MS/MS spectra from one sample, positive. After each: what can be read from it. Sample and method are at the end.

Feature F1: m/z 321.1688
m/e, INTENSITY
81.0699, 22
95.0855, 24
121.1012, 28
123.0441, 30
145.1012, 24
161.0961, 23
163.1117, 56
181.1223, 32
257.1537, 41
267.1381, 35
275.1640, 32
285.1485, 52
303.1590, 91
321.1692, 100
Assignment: Best formula C18H24O5 as [M+H]+; not identified further. RT = 4.4 min.
Assigned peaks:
  81.0699: C6H9+
  95.0855: C7H11+
  121.1012: C9H13+
  123.0441: C7H7O2+ loss of C11H18O3
  145.1012: C11H13+ loss of C7H12O5
  161.0961: C11H13O+ loss of C7H12O4
  163.1117: C11H15O+ loss of C7H10O4
  181.1223: C11H17O2+ loss of C7H8O3
  257.1537: C17H21O2+ loss of CH2O2 + H2O
  267.1381: C18H19O2+ loss of 3 H2O
  275.1640: C17H23O3+ loss of CH2O2
  285.1485: C18H21O3+ loss of 2 H2O
  303.1590: C18H23O4+ loss of H2O
  321.1692: C18H25O5+ precursor

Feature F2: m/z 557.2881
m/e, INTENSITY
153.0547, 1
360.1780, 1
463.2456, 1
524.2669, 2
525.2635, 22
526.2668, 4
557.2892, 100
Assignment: No annotation. RT = 4.4 min

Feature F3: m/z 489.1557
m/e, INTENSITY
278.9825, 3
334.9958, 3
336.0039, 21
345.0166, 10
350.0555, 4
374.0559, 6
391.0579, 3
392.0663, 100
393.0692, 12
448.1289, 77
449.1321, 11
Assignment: Unknown. RT = 4.4 min

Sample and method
Species: Alternaria
Mass spectrometer: Q Exactive
Time: 3 weeks
Extract: ethyl acetate
Material: fungal culture extract
Method: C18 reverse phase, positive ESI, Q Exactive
Data set: Chemical and Genetic Fungal Diversity
Repository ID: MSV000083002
